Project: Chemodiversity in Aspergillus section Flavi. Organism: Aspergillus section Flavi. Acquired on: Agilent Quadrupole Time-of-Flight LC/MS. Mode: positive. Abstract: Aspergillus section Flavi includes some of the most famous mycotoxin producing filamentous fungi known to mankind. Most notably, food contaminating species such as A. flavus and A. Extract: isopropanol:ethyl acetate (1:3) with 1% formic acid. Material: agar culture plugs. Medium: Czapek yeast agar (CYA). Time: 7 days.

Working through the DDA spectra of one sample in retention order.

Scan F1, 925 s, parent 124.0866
m/z 42.0331,100.0(C2H4N+ (loss of C4H6N2)) 42.0535,2.1 66.0325,7.8 67.0176,3.5 83.0601,67.3(C4H7N2+ (loss of C2H3N)) 107.0589,8.3 124.0864,54.2(C6H10N3+ precursor)
Call: Ion formula C6H10N3+; adduct and structure open. Estimated probability 0.98.

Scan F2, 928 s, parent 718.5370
m/z 574.2432,1.9 577.5184,84.6(C37H69O4+) 577.6047,2.2 578.1277,4.2 578.3245,2.5 578.7833,5.3 578.8232,2.2 701.2944,2.0 714.0516,2.9 718.5395,100.0(C39H77NO8P+ precursor)
Call: Level 3: PE 34:1 | C39H76NO8P | [M+H]+. Only the total of carbons and double bonds is known.

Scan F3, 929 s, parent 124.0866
m/z 42.0332,63.6(C2H4N+ (loss of C4H6N2)) 66.0337,12.4(C4H4N+ (loss of C2H6N2)) 83.0603,72.8(C4H7N2+ (loss of C2H3N)) 94.0638,15.7 96.0807,6.3 107.0605,29.8(C6H7N2+ (loss of NH3)) 124.0857,100.0(C6H10N3+ precursor)
Call: Ion formula C6H10N3+; adduct and structure open. Estimated probability 1.00.

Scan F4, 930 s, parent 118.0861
m/z 56.0496,23.1(C3H6N+ (loss of C2H6O2)) 58.0643,100.0(C3H8N+ (loss of C2H4O2))
Call: Ion formula C5H12NO2+; adduct and structure open. Estimated probability 1.00.

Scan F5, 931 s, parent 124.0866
m/z 41.0368,32.4 42.0330,100.0(C2H4N+ (loss of C4H6N2)) 43.0166,23.6 66.0317,12.9 80.0491,14.9(C5H6N+ (loss of CH4N2)) 83.0602,15.0(C4H7N2+ (loss of C2H3N)) 83.0695,3.6 92.0486,15.8 94.0628,6.8
Call: C6H10N3+; most likely C6H9N3 as [M+H]+. No structure assigned. Estimated probability 0.93.
Structure candidates for C6H9N3 [M+H]+, most likely first: 3,3'-Iminobispropanenitrile, N#CCCNCCC#N: 0.15; 2,4,6-trimethyl-1,3,5-triazine, Cc1nc(C)nc(C)n1: 0.15; Cyanomethine, Cc1cc(N)nc(C)n1: 0.07; other: 0.63

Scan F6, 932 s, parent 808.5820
m/z 81.0691,19.2(C6H9+) 86.0961,49.3(C5H12N+) 146.9816,100.0(C2H5NaO4P+) 226.9563,5.4 247.2414,6.1(C18H31+) 265.2549,4.0 467.2520,14.8(C23H41NaO6P+) 563.9736,3.3 603.5340,47.3 604.5679,2.9 607.0565,2.5 625.5154,93.9 626.3422,5.3 626.5169,16.5 740.4902,2.5 749.5086,29.9(C41H75NaO8P+ (loss of C3H9N)) 750.4938,7.3 808.5918,6.4
Call: Ion formula C44H84NNaO8P+; adduct and structure open. Class: Glycerophospholipids. Estimated probability 0.95.

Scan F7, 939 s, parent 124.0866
m/z 42.0330,56.9(C2H4N+ (loss of C4H6N2)) 43.0274,11.1 83.0600,43.3(C4H7N2+ (loss of C2H3N)) 96.0462,3.5 106.0636,11.9 107.0606,11.5(C6H7N2+ (loss of NH3)) 109.0777,5.4 124.0862,100.0(C6H10N3+ precursor)
Call: Ion formula C6H10N3+; adduct and structure open. Estimated probability 1.00.

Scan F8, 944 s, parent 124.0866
m/z 42.0330,95.6(C2H4N+ (loss of C4H6N2)) 42.0531,2.8 44.0490,10.2(C2H6N+ (loss of C4H4N2)) 65.0387,15.3(C5H5+ (loss of CH5N3)) 66.0339,18.3(C4H4N+ (loss of C2H6N2)) 83.0602,85.2(C4H7N2+ (loss of C2H3N)) 107.0595,19.6(C6H7N2+ (loss of NH3)) 124.0861,100.0(C6H10N3+ precursor)
Call: Ion formula C6H10N3+; adduct and structure open. Estimated probability 1.00.

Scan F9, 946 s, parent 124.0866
m/z 42.0335,100.0(C2H4N+ (loss of C4H6N2)) 42.0669,3.1 51.0228,8.1(C4H3+ (loss of C2H7N3)) 67.0179,16.4 94.0649,20.6
Call: C6H10N3+; most likely C6H9N3 as [M+H]+. No structure assigned. Estimated probability 0.93.
Structure candidates for C6H9N3 [M+H]+, most likely first: benzene-1,3,5-triamine, Nc1cc(N)cc(N)c1: 0.18; other: 0.82

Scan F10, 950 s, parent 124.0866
m/z 42.0328,37.0(C2H4N+ (loss of C4H6N2)) 65.0386,12.6(C5H5+ (loss of CH5N3)) 67.0150,10.0 79.0531,2.3 83.0600,59.4(C4H7N2+ (loss of C2H3N)) 83.0946,1.5 107.0751,3.1 124.0868,100.0(C6H10N3+ precursor)
Call: Ion formula C6H10N3+; adduct and structure open. Class: Organonitrogen compounds. Estimated probability 1.00.

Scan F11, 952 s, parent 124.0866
m/z 41.0375,12.7 42.0332,100.0(C2H4N+ (loss of C4H6N2)) 42.0639,2.3 43.0164,3.3 55.0537,13.2(C4H7+ (loss of C2H3N3)) 66.0331,13.9(C4H4N+ (loss of C2H6N2)) 83.0602,55.2(C4H7N2+ (loss of C2H3N)) 106.0660,4.7 107.0605,20.8(C6H7N2+ (loss of NH3)) 122.0592,6.4 124.0868,55.1(C6H10N3+ precursor)
Call: Ion formula C6H10N3+; adduct and structure open. Estimated probability 1.00.

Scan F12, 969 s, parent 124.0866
m/z 42.0332,100.0(C2H4N+ (loss of C4H6N2)) 43.0275,21.6 51.0207,4.3 109.0747,52.3
Call: Ion formula C6H10N3+; adduct and structure open. Estimated probability 0.91.
Structure candidates for C6H9N3 [M+H]+, most likely first: 5,5-dimethyl-1,2,4-triazepine, CC1(C)C=CN=NC=N1: 0.06; 5,5-dimethyltriazepine, CC1(C)C=CN=NN=C1: 0.04; 3,3'-Iminobispropanenitrile, N#CCCNCCC#N: 0.04; other: 0.86

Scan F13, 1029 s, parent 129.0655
m/z 42.0338,97.3(C2H4N+ (loss of C3H5NO2)) 42.9282,8.9 43.0173,100.0(C2H3O+ (loss of C3H6N2O)) 44.0488,75.0(C2H6N+ (loss of C3H3NO2)) 44.0631,9.6 101.0866,12.5
Call: Ion formula C5H9N2O2+; adduct and structure open. Estimated probability 1.00.

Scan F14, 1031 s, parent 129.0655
m/z 42.0334,100.0(C2H4N+ (loss of C3H5NO2)) 43.0168,42.6(C2H3O+ (loss of C3H6N2O)) 59.0596,48.8(C2H7N2+ (loss of C3H2O2)) 59.0887,2.6 60.0435,15.0(C2H6NO+ (loss of C3H3NO)) 71.0484,46.6(C4H7O+ (loss of CH2N2O)) 83.0592,15.6
Call: Ion formula C5H9N2O2+; adduct and structure open. Estimated probability 1.00.

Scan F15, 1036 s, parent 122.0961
m/z 47.9863,11.9 55.0529,32.5 79.0538,47.7(C6H7+ (loss of C2H5N)) 106.0658,29.2(C7H8N+ (loss of CH4)) 107.0726,44.7(C7H9N+•) 107.0925,11.5 122.0963,100.0(C8H12N+ precursor)
Call: C8H12N+; most likely C8H11N as [M+H]+. No structure assigned. Estimated probability 0.99.
Structure candidates for C8H11N [M+H]+, most likely first: 2,4,6-Trimethylpyridine, Cc1cc(C)nc(C)c1: 0.29; 3,5-Xylidine, Cc1cc(C)cc(N)c1: 0.12; 2,5-Xylidine, Cc1ccc(C)c(N)c1: 0.09; other: 0.50

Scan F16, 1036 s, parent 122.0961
m/z 41.0377,11.7(C3H5+ (loss of C5H7N)) 77.0383,68.0(C6H5+ (loss of C2H7N)) 79.0538,45.5(C6H7+ (loss of C2H5N)) 80.0487,20.3(C5H6N+ (loss of C3H6)) 106.0652,100.0(C7H8N+ (loss of CH4)) 106.1083,4.0 113.0766,16.2
Call: C8H12N+; most likely C8H11N as [M+H]+. No structure assigned. Class: Pyridines and derivatives. Estimated probability 0.96.
Structure candidates for C8H11N [M+H]+, most likely first: 2,4,6-Trimethylpyridine, Cc1cc(C)nc(C)c1: 0.09; 2,3,5-Trimethylpyridine, Cc1cnc(C)c(C)c1: 0.07; 2,4,5-trimethylpyridine, Cc1cc(C)c(C)cn1: 0.06; 2,3,6-trimethylpyridine, Cc1ccc(C)c(C)n1: 0.05; other: 0.73

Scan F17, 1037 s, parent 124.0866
m/z 42.0329,15.3(C2H4N+ (loss of C4H6N2)) 66.0341,3.7 83.0606,100.0(C4H7N2+ (loss of C2H3N)) 83.0949,4.8 109.8827,6.4 124.0867,31.5(C6H10N3+ precursor)
Call: Ion formula C6H10N3+; adduct and structure open. Estimated probability 1.00.

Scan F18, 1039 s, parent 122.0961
m/z 79.0542,15.0(C6H7+ (loss of C2H5N)) 79.0721,1.9 104.0473,8.6 107.0721,13.5(C7H9N+•) 107.1222,6.8 122.0960,100.0(C8H12N+ precursor)
Call: C8H12N+; most likely C8H11N as [M+H]+. No structure assigned. Estimated probability 0.98.
Structure candidates for C8H11N [M+H]+, most likely first: 2,5-Xylidine, Cc1ccc(C)c(N)c1: 0.33; 3,5-Xylidine, Cc1cc(C)cc(N)c1: 0.16; 3,4-Dimethylaniline, Cc1ccc(N)cc1C: 0.12; other: 0.39

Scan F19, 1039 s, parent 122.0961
m/z 41.0385,22.9(C3H5+ (loss of C5H7N)) 77.0358,10.5 78.0334,100.0(C5H4N+ (loss of C3H8)) 78.0887,2.4 79.0536,67.9(C6H7+ (loss of C2H5N)) 93.0685,60.3 93.0868,8.4 93.1035,2.4 106.0652,68.0(C7H8N+ (loss of CH4)) 106.9719,14.8
Call: C8H12N+; most likely C8H11N as [M+H]+. No structure assigned. Estimated probability 0.99.
Structure candidates for C8H11N [M+H]+, most likely first: 5-Ethyl-2-methylpyridine, CCc1ccc(C)nc1: 0.41; 2-ethyl-6-methylpyridine, CCc1cccc(C)n1: 0.14; 2-Ethyl-5-methylpyridine, CCc1ccc(C)cn1: 0.09; other: 0.36

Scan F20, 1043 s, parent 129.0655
m/z 42.0327,25.6 43.0166,29.5 59.0599,100.0(C2H7N2+ (loss of C3H2O2)) 60.0437,33.9(C2H6NO+ (loss of C3H3NO)) 83.0598,2.2
Call: Ion formula C5H9N2O2+; adduct and structure open. Estimated probability 1.00.

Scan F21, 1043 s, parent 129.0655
m/z 42.0333,100.0(C2H4N+ (loss of C3H5NO2)) 42.0672,3.3 43.0172,79.6(C2H3O+ (loss of C3H6N2O)) 43.0522,4.1 44.0490,9.9(C2H6N+ (loss of C3H3NO2)) 57.0321,19.5 59.0601,51.3(C2H7N2+ (loss of C3H2O2)) 60.0433,16.3 127.0523,12.5
Call: Ion formula C5H9N2O2+; adduct and structure open. Estimated probability 1.00.

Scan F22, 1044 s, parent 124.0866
m/z 42.0334,63.2(C2H4N+ (loss of C4H6N2)) 83.0597,100.0(C4H7N2+ (loss of C2H3N)) 83.1040,2.0 124.0864,78.3(C6H10N3+ precursor)
Call: Ion formula C6H10N3+; adduct and structure open. Class: Organonitrogen compounds. Estimated probability 1.00.

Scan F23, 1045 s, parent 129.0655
m/z 42.0332,17.1(C2H4N+ (loss of C3H5NO2)) 59.0599,100.0(C2H7N2+ (loss of C3H2O2)) 59.0811,4.0 60.0441,26.1(C2H6NO+ (loss of C3H3NO)) 83.0612,6.8(C4H7N2+ (loss of CH2O2)) 111.0914,13.7
Call: Ion formula C5H9N2O2+; adduct and structure open. Estimated probability 1.00.

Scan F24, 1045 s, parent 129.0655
m/z 42.0329,100.0(C2H4N+ (loss of C3H5NO2)) 59.0598,85.4(C2H7N2+ (loss of C3H2O2)) 60.0445,61.4(C2H6NO+ (loss of C3H3NO)) 60.0858,2.3
Call: Ion formula C5H9N2O2+; adduct and structure open. Estimated probability 1.00.

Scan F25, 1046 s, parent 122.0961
m/z 41.0383,4.3(C3H5+ (loss of C5H7N)) 65.0363,6.1 66.0454,12.8 77.0386,4.4(C6H5+ (loss of C2H7N)) 79.0537,18.0(C6H7+ (loss of C2H5N)) 81.0693,5.0(C6H9+ (loss of C2H3N)) 107.0725,27.5(C7H9N+•) 107.0932,1.7 122.0964,100.0(C8H12N+ precursor)
Call: C8H12N+; most likely C8H11N as [M+H]+. No structure assigned. Estimated probability 0.92.
Structure candidates for C8H11N [M+H]+, most likely first: 2,4,6-Trimethylpyridine, Cc1cc(C)nc(C)c1: 0.23; 2,3,6-trimethylpyridine, Cc1ccc(C)c(C)n1: 0.06; other: 0.71

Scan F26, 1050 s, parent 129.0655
m/z 42.0330,94.4(C2H4N+ (loss of C3H5NO2)) 43.0172,60.4(C2H3O+ (loss of C3H6N2O)) 59.0602,100.0(C2H7N2+ (loss of C3H2O2)) 60.0443,61.0(C2H6NO+ (loss of C3H3NO))
Call: Ion formula C5H9N2O2+; adduct and structure open. Estimated probability 1.00.

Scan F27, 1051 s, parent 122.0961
m/z 41.0382,23.7(C3H5+ (loss of C5H7N)) 41.0474,3.0 53.0394,9.7(C4H5+ (loss of C4H7N)) 77.0383,91.1(C6H5+ (loss of C2H7N)) 79.0997,11.4 106.0655,100.0(C7H8N+ (loss of CH4)) 108.8456,10.3
Call: C8H12N+; most likely C8H11N as [M+H]+. No structure assigned. Class: Pyridines and derivatives. Estimated probability 0.96.
Structure candidates for C8H11N [M+H]+, most likely first: 2,4,6-Trimethylpyridine, Cc1cc(C)nc(C)c1: 0.07; 2,3,6-trimethylpyridine, Cc1ccc(C)c(C)n1: 0.04; other: 0.89

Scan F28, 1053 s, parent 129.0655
m/z 42.0335,30.5(C2H4N+ (loss of C3H5NO2)) 43.0174,42.5(C2H3O+ (loss of C3H6N2O)) 59.0603,100.0(C2H7N2+ (loss of C3H2O2)) 60.0440,22.6(C2H6NO+ (loss of C3H3NO)) 100.9355,3.5
Call: Ion formula C5H9N2O2+; adduct and structure open. Estimated probability 1.00.

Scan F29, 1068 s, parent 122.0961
m/z 66.0470,29.7 77.0378,100.0(C6H5+ (loss of C2H7N)) 77.0645,3.4 79.0536,67.1(C6H7+ (loss of C2H5N)) 92.0491,31.3(C6H6N+ (loss of C2H6)) 106.0633,86.4 106.1122,2.3 120.0784,13.0
Call: C8H12N+; most likely C8H11N as [M+H]+. No structure assigned. Class: Pyridines and derivatives. Estimated probability 0.95.
Structure candidates for C8H11N [M+H]+, most likely first: 2,4,6-Trimethylpyridine, Cc1cc(C)nc(C)c1: 0.28; 2,3,6-trimethylpyridine, Cc1ccc(C)c(C)n1: 0.06; 2,3,5-Trimethylpyridine, Cc1cnc(C)c(C)c1: 0.04; other: 0.62
